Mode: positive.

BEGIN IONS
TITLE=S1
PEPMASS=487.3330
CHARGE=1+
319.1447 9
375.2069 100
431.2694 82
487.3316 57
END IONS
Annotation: Ion C30H48O3P+, likely [M+H]+ of C30H47O3P; structure open. Estimated probability 0.96. tR 2672 s.
Annotated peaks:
- 487.3316 C30H48O3P+ (precursor)
- 431.2694 C26H40O3P+
- 375.2069 C22H32O3P+
- 319.1447 C18H24O3P+
Possible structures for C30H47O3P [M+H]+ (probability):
- CCP(=O)(Oc1ccc(C(C)(C)C)cc1C(C)(C)C)Oc1ccc(C(C)(C)C)cc1C(C)(C)C (in silico), p=0.08
- bis(2,4-ditert-butyl-6-methylphenyl) hydrogen phosphite, Cc1cc(C(C)(C)C)cc(C(C)(C)C)c1OP(O)Oc1c(C)cc(C(C)(C)C)cc1C(C)(C)C, p=0.06
- bis(2,4-ditert-butylphenyl) ethyl phosphite, CCOP(Oc1ccc(C(C)(C)C)cc1C(C)(C)C)Oc1ccc(C(C)(C)C)cc1C(C)(C)C, p=0.04
- bis(2,6-ditert-butyl-4-methylphenyl) hydrogen phosphite, Cc1cc(C(C)(C)C)c(OP(O)Oc2c(C(C)(C)C)cc(C)cc2C(C)(C)C)c(C(C)(C)C)c1, p=0.04
- something else, p=0.78

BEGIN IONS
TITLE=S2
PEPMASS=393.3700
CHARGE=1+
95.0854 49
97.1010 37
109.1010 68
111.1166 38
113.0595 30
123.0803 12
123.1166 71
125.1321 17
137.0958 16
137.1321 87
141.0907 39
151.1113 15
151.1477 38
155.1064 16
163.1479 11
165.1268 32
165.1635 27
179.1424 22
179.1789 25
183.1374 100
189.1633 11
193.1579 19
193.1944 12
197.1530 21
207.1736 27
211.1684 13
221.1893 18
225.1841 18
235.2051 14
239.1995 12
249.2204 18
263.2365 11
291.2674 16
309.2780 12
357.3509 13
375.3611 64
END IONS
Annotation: Best ion formula, uncertain: C26H49O2+. Estimated probability 0.82. tR 2794 s.
Annotated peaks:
- 375.3611 C26H47O+
- 357.3509 C26H45+
- 309.2780 C20H37O2+
- 291.2674 C20H35O+
- 263.2365 C18H31O+
- 249.2204 C17H29O+
- 239.1995 C15H27O2+
- 235.2051 C16H27O+
- 225.1841 C14H25O2+
- 221.1893 C15H25O+
- 211.1684 C13H23O2+
- 207.1736 C14H23O+
- 197.1530 C12H21O2+
- 193.1944 C14H25+
- 193.1579 C13H21O+
- 189.1633 C14H21+
- 183.1374 C11H19O2+
- 179.1789 C13H23+
- 179.1424 C12H19O+
- 165.1635 C12H21+
- 165.1268 C11H17O+
- 163.1479 C12H19+
- 155.1064 C9H15O2+
- 151.1477 C11H19+
- 151.1113 C10H15O+
- 141.0907 C8H13O2+
- 137.1321 C10H17+
- 137.0958 C9H13O+
- 125.1321 C9H17+
- 123.1166 C9H15+
- 123.0803 C8H11O+
- 113.0595 C6H9O2+
- 111.1166 C8H15+
- 109.1010 C8H13+
- 97.1010 C7H13+
- 95.0854 C7H11+

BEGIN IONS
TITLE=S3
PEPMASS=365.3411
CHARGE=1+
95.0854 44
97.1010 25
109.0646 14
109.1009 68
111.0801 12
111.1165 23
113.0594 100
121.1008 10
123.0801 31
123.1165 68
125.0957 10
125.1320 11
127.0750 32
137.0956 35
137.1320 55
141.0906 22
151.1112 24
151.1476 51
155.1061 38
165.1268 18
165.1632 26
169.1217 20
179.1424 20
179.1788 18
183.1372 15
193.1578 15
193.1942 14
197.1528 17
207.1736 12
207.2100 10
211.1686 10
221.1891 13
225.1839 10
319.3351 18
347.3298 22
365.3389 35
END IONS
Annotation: The ion is C24H45O2+. Estimated probability 0.96. tR 2348 s.
Annotated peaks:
- 365.3389 C24H45O2+ (precursor)
- 347.3298 C24H43O+
- 319.3351 C23H43+
- 225.1839 C14H25O2+
- 221.1891 C15H25O+
- 211.1686 C13H23O2+
- 207.2100 C15H27+
- 207.1736 C14H23O+
- 197.1528 C12H21O2+
- 193.1942 C14H25+
- 193.1578 C13H21O+
- 183.1372 C11H19O2+
- 179.1788 C13H23+
- 179.1424 C12H19O+
- 169.1217 C10H17O2+
- 165.1632 C12H21+
- 165.1268 C11H17O+
- 155.1061 C9H15O2+
- 151.1476 C11H19+
- 151.1112 C10H15O+
- 141.0906 C8H13O2+
- 137.1320 C10H17+
- 137.0956 C9H13O+
- 127.0750 C7H11O2+
- 125.1320 C9H17+
- 125.0957 C8H13O+
- 123.1165 C9H15+
- 123.0801 C8H11O+
- 121.1008 C9H13+
- 113.0594 C6H9O2+
- 111.1165 C8H15+
- 111.0801 C7H11O+
- 109.1009 C8H13+
- 109.0646 C7H9O+
- 97.1010 C7H13+
- 95.0854 C7H11+

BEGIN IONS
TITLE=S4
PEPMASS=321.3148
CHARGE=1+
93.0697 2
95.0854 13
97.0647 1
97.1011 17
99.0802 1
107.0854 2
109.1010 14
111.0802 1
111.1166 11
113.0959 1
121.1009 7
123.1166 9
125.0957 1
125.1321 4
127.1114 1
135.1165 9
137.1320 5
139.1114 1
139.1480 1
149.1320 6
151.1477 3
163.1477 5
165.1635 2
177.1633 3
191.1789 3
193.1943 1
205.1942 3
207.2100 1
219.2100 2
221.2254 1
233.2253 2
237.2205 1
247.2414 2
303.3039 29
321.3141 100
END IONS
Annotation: The ion is C22H41O+. Estimated probability 1.00. tR 2709 s.
Annotated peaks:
- 321.3141 C22H41O+ (precursor)
- 303.3039 C22H39+
- 247.2414 C18H31+
- 233.2253 C17H29+
- 221.2254 C16H29+
- 219.2100 C16H27+
- 207.2100 C15H27+
- 205.1942 C15H25+
- 191.1789 C14H23+
- 177.1633 C13H21+
- 165.1635 C12H21+
- 163.1477 C12H19+
- 151.1477 C11H19+
- 149.1320 C11H17+
- 137.1320 C10H17+
- 135.1165 C10H15+
- 125.1321 C9H17+
- 123.1166 C9H15+
- 121.1009 C9H13+
- 113.0959 C7H13O+
- 111.1166 C8H15+
- 111.0802 C7H11O+
- 109.1010 C8H13+
- 107.0854 C8H11+
- 99.0802 C6H11O+
- 97.1011 C7H13+
- 97.0647 C6H9O+
- 95.0854 C7H11+
- 93.0697 C7H9+

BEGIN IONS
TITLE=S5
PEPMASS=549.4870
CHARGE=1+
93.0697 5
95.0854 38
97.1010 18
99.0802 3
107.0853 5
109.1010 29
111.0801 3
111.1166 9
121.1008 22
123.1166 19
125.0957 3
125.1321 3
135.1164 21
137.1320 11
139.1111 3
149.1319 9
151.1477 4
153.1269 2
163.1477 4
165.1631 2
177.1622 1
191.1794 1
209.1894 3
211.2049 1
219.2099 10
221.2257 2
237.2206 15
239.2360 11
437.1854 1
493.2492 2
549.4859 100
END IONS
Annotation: Ion C35H65O4+, likely [M+H-H2O]+ of C35H66O5; structure open. Estimated probability 0.92. tR 2798 s.
Annotated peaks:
- 549.4859 C35H65O4+ (precursor)
- 239.2360 C16H31O+
- 237.2206 C16H29O+
- 221.2257 C16H29+
- 219.2099 C16H27+
- 209.1894 C14H25O+
- 165.1631 C12H21+
- 163.1477 C12H19+
- 153.1269 C10H17O+
- 151.1477 C11H19+
- 149.1319 C11H17+
- 139.1111 C9H15O+
- 137.1320 C10H17+
- 135.1164 C10H15+
- 125.1321 C9H17+
- 125.0957 C8H13O+
- 123.1166 C9H15+
- 121.1008 C9H13+
- 111.1166 C8H15+
- 111.0801 C7H11O+
- 109.1010 C8H13+
- 107.0853 C8H11+
- 99.0802 C6H11O+
- 97.1010 C7H13+
- 95.0854 C7H11+
- 93.0697 C7H9+

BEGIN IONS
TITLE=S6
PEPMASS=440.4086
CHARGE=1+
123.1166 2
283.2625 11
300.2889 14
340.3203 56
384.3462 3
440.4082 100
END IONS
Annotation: Ion C27H54NO3+, likely [M+H]+ of C27H53NO3; structure open. Estimated probability 0.94. tR 2772 s.
Annotated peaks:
- 440.4082 C27H54NO3+ (precursor)
- 384.3462 C23H46NO3+
- 340.3203 C21H42NO2+
- 300.2889 C18H38NO2+
- 283.2625 C18H35O2+
Possible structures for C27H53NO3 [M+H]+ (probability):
- CCCCCCCCCCCCCCCC(=O)OCCN1C(C)(C)CC(O)CC1(C)C (in silico), p=0.20
- something else, p=0.80

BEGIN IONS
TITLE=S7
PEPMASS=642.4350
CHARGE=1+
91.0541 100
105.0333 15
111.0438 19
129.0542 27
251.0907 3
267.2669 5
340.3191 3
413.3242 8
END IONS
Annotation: Ion C38H60NO7+, likely [M+NH4]+ of C38H56O7; structure open. Estimated probability 0.97. tR 2806 s.
Annotated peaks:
- 413.3242 C24H45O5+
- 267.2669 C18H35O+
- 129.0542 C6H9O3+
- 111.0438 C6H7O2+
- 105.0333 C7H5O+
- 91.0541 C7H7+
Possible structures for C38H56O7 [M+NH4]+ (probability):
- CCCCCCCCCCCCCCCCCC(=O)OCC(O)C1OC(c2ccccc2)OC2COC(c3ccccc3)OC21, p=0.06
- CC(C)CCCCCCCCCCCCCCC(=O)OCC(O)C1OC(c2ccccc2)OC2COC(c3ccccc3)OC21, p=0.04
- something else, p=0.90

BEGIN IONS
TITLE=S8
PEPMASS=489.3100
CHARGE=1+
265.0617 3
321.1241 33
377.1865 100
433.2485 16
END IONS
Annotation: Ion C29H46O4P+, likely [M+H]+ of C29H45O4P; structure open. Estimated probability 0.92. tR 2441 s.
Annotated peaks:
- 433.2485 C25H38O4P+
- 377.1865 C21H30O4P+
- 321.1241 C17H22O4P+
Possible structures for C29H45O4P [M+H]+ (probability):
- bis(2,4-ditert-butylphenyl) methyl phosphate, COP(=O)(Oc1ccc(C(C)(C)C)cc1C(C)(C)C)Oc1ccc(C(C)(C)C)cc1C(C)(C)C, p=0.20
- something else, p=0.80

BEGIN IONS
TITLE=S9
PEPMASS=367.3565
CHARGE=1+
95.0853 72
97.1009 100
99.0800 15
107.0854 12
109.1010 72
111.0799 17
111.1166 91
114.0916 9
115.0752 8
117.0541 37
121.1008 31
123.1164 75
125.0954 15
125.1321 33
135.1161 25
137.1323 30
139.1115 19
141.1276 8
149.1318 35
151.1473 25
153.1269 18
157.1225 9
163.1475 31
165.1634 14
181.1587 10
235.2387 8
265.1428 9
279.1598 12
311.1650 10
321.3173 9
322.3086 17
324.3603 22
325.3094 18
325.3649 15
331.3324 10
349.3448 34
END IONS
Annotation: Ion C24H47O2+, likely [M+H]+ of C24H46O2; structure open. Estimated probability 0.92. tR 2582 s.
Annotated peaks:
- 349.3448 C24H45O+
- 331.3324 C24H43+
- 325.3094 C21H41O2+
- 181.1587 C12H21O+
- 165.1634 C12H21+
- 163.1475 C12H19+
- 157.1225 C9H17O2+
- 153.1269 C10H17O+
- 151.1473 C11H19+
- 149.1318 C11H17+
- 141.1276 C9H17O+
- 139.1115 C9H15O+
- 137.1323 C10H17+
- 135.1161 C10H15+
- 125.1321 C9H17+
- 125.0954 C8H13O+
- 123.1164 C9H15+
- 121.1008 C9H13+
- 115.0752 C6H11O2+
- 111.1166 C8H15+
- 111.0799 C7H11O+
- 109.1010 C8H13+
- 107.0854 C8H11+
- 99.0800 C6H11O+
- 97.1009 C7H13+
- 95.0853 C7H11+

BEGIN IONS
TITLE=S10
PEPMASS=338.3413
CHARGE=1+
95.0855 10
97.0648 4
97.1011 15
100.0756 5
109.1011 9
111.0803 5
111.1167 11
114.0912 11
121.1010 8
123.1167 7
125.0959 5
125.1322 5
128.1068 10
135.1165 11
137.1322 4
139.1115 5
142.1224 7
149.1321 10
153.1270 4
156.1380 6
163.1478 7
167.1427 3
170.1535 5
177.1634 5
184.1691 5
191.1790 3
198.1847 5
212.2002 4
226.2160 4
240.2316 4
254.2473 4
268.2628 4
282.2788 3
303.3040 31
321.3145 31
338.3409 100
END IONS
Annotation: Ion C22H44NO+, likely [M+H]+ of C22H43NO; structure open. Estimated probability 0.97. tR 2417 s.
Annotated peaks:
- 338.3409 C22H44NO+ (precursor)
- 321.3145 C22H41O+
- 303.3040 C22H39+
- 282.2788 C18H36NO+
- 268.2628 C17H34NO+
- 254.2473 C16H32NO+
- 240.2316 C15H30NO+
- 226.2160 C14H28NO+
- 212.2002 C13H26NO+
- 198.1847 C12H24NO+
- 184.1691 C11H22NO+
- 177.1634 C13H21+
- 170.1535 C10H20NO+
- 167.1427 C11H19O+
- 163.1478 C12H19+
- 156.1380 C9H18NO+
- 153.1270 C10H17O+
- 149.1321 C11H17+
- 142.1224 C8H16NO+
- 139.1115 C9H15O+
- 137.1322 C10H17+
- 135.1165 C10H15+
- 128.1068 C7H14NO+
- 125.1322 C9H17+
- 125.0959 C8H13O+
- 123.1167 C9H15+
- 121.1010 C9H13+
- 114.0912 C6H12NO+
- 111.1167 C8H15+
- 111.0803 C7H11O+
- 109.1011 C8H13+
- 100.0756 C5H10NO+
- 97.1011 C7H13+
- 97.0648 C6H9O+
- 95.0855 C7H11+

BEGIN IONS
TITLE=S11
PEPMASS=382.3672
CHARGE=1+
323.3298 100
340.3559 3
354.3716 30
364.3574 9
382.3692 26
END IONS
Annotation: Ion C24H48NO2+, likely [M+H]+ of C24H47NO2; structure open. Estimated probability 0.94. tR 2384 s.
Annotated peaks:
- 382.3692 C24H48NO2+ (precursor)
- 364.3574 C24H46NO+
- 354.3716 C23H48NO+
- 323.3298 C22H43O+

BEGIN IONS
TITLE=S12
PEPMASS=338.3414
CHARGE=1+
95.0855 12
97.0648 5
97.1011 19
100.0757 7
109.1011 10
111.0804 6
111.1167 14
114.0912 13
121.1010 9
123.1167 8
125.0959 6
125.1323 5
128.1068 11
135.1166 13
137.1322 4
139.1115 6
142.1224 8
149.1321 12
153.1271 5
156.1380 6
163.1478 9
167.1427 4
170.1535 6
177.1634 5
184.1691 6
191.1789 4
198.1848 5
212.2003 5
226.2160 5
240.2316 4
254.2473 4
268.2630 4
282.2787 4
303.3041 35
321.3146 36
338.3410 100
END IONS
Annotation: Ion C22H44NO+, likely [M+H]+ of C22H43NO; structure open. Estimated probability 0.97. tR 2477 s.
Annotated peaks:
- 338.3410 C22H44NO+ (precursor)
- 321.3146 C22H41O+
- 303.3041 C22H39+
- 282.2787 C18H36NO+
- 268.2630 C17H34NO+
- 254.2473 C16H32NO+
- 240.2316 C15H30NO+
- 226.2160 C14H28NO+
- 212.2003 C13H26NO+
- 198.1848 C12H24NO+
- 184.1691 C11H22NO+
- 177.1634 C13H21+
- 170.1535 C10H20NO+
- 167.1427 C11H19O+
- 163.1478 C12H19+
- 156.1380 C9H18NO+
- 153.1271 C10H17O+
- 149.1321 C11H17+
- 142.1224 C8H16NO+
- 139.1115 C9H15O+
- 137.1322 C10H17+
- 135.1166 C10H15+
- 128.1068 C7H14NO+
- 125.1323 C9H17+
- 125.0959 C8H13O+
- 123.1167 C9H15+
- 121.1010 C9H13+
- 114.0912 C6H12NO+
- 111.1167 C8H15+
- 111.0804 C7H11O+
- 109.1011 C8H13+
- 100.0757 C5H10NO+
- 97.1011 C7H13+
- 97.0648 C6H9O+
- 95.0855 C7H11+

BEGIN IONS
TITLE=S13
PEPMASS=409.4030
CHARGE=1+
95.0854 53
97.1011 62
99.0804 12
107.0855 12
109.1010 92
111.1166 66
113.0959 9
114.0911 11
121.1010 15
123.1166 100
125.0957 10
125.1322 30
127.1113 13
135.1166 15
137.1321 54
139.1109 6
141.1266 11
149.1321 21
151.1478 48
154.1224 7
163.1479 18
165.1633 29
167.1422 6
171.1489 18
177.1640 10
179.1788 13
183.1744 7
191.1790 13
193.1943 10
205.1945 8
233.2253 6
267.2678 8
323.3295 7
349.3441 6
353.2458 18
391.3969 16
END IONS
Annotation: Ion C27H53O2+, likely [M+H]+ of C27H52O2; structure open. Estimated probability 0.94. tR 2331 s.
Annotated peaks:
- 349.3441 C24H45O+
- 323.3295 C22H43O+
- 267.2678 C18H35O+
- 205.1945 C15H25+
- 193.1943 C14H25+
- 191.1790 C14H23+
- 183.1744 C12H23O+
- 179.1788 C13H23+
- 177.1640 C13H21+
- 167.1422 C11H19O+
- 165.1633 C12H21+
- 163.1479 C12H19+
- 151.1478 C11H19+
- 149.1321 C11H17+
- 141.1266 C9H17O+
- 139.1109 C9H15O+
- 137.1321 C10H17+
- 135.1166 C10H15+
- 127.1113 C8H15O+
- 125.1322 C9H17+
- 125.0957 C8H13O+
- 123.1166 C9H15+
- 121.1010 C9H13+
- 113.0959 C7H13O+
- 111.1166 C8H15+
- 109.1010 C8H13+
- 107.0855 C8H11+
- 99.0804 C6H11O+
- 97.1011 C7H13+
- 95.0854 C7H11+

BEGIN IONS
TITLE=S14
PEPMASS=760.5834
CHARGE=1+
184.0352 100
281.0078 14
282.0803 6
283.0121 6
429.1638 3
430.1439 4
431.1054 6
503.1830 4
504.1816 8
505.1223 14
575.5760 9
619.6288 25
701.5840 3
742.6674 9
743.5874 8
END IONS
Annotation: The ion is C42H83NO8P+. Class: Glycerophospholipids. Estimated probability 0.97. tR 2721 s.
Annotated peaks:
- 575.5760 C39H75O2+
- 184.0352 C4H11NO5P+

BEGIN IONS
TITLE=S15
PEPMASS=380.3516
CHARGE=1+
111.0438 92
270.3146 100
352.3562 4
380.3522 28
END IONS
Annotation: Ion C24H46NO2+, likely [M+H]+ of C24H45NO2; structure open. Estimated probability 0.92. tR 2562 s.
Annotated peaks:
- 380.3522 C24H46NO2+ (precursor)
- 270.3146 C18H40N+
- 111.0438 C6H7O2+
Possible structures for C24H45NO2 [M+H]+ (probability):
- CCCCCCCCCCCCCCCCCCNCc1ccc(CO)o1 (in silico), p=0.23
- something else, p=0.77

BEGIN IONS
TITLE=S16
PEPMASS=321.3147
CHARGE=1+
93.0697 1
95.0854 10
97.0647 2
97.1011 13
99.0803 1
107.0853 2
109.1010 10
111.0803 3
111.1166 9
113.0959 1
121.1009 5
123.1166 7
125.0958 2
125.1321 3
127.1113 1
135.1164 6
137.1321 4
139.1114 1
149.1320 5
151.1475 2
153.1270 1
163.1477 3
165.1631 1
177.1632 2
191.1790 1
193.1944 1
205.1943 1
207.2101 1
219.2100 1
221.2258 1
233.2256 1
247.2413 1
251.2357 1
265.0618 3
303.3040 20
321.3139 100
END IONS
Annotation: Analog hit: Lactobacillic acid | CCCCCCC1CC1CCCCCCCCCC(=O)O | [M+H-H2O]+ | delta +42.0470 | +C3H6. Ion formula C22H41O+. tR 2430 s.
Annotated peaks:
- 321.3139 C22H41O+ (precursor)
- 303.3040 C22H39+
- 251.2357 C17H31O+
- 247.2413 C18H31+
- 233.2256 C17H29+
- 221.2258 C16H29+
- 219.2100 C16H27+
- 207.2101 C15H27+
- 205.1943 C15H25+
- 193.1944 C14H25+
- 191.1790 C14H23+
- 177.1632 C13H21+
- 165.1631 C12H21+
- 163.1477 C12H19+
- 153.1270 C10H17O+
- 151.1475 C11H19+
- 149.1320 C11H17+
- 139.1114 C9H15O+
- 137.1321 C10H17+
- 135.1164 C10H15+
- 125.1321 C9H17+
- 125.0958 C8H13O+
- 123.1166 C9H15+
- 121.1009 C9H13+
- 113.0959 C7H13O+
- 111.1166 C8H15+
- 111.0803 C7H11O+
- 109.1010 C8H13+
- 107.0853 C8H11+
- 99.0803 C6H11O+
- 97.1011 C7H13+
- 97.0647 C6H9O+
- 95.0854 C7H11+
- 93.0697 C7H9+

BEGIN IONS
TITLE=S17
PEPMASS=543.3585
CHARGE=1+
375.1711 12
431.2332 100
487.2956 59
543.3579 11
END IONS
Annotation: Ion C33H52O4P+, likely [M+H]+ of C33H51O4P; structure open. Estimated probability 0.91. tR 2452 s.
Annotated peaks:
- 543.3579 C33H52O4P+ (precursor)
- 487.2956 C29H44O4P+
- 431.2332 C25H36O4P+
- 375.1711 C21H28O4P+

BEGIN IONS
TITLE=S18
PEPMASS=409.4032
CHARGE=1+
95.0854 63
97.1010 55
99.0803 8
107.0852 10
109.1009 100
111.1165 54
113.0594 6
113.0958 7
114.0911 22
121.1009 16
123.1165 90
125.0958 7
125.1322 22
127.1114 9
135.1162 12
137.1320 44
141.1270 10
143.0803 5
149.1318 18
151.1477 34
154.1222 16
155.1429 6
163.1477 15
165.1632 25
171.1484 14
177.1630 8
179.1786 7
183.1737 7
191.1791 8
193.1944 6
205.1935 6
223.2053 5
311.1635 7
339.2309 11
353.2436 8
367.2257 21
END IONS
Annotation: Ion C27H53O2+, likely [M+H]+ of C27H52O2; structure open. Estimated probability 0.93. tR 2270 s.
Annotated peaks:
- 223.2053 C15H27O+
- 205.1935 C15H25+
- 193.1944 C14H25+
- 191.1791 C14H23+
- 183.1737 C12H23O+
- 179.1786 C13H23+
- 177.1630 C13H21+
- 165.1632 C12H21+
- 163.1477 C12H19+
- 155.1429 C10H19O+
- 151.1477 C11H19+
- 149.1318 C11H17+
- 141.1270 C9H17O+
- 137.1320 C10H17+
- 135.1162 C10H15+
- 127.1114 C8H15O+
- 125.1322 C9H17+
- 125.0958 C8H13O+
- 123.1165 C9H15+
- 121.1009 C9H13+
- 113.0958 C7H13O+
- 113.0594 C6H9O2+
- 111.1165 C8H15+
- 109.1009 C8H13+
- 107.0852 C8H11+
- 99.0803 C6H11O+
- 97.1010 C7H13+
- 95.0854 C7H11+

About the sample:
Organism: Homo sapiens
MS platform: LTQ Orbitrap Velos
Method: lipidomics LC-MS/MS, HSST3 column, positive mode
Time: 48 h
Material: primary lung fibroblasts
Treatment: mock infection (control)
Study: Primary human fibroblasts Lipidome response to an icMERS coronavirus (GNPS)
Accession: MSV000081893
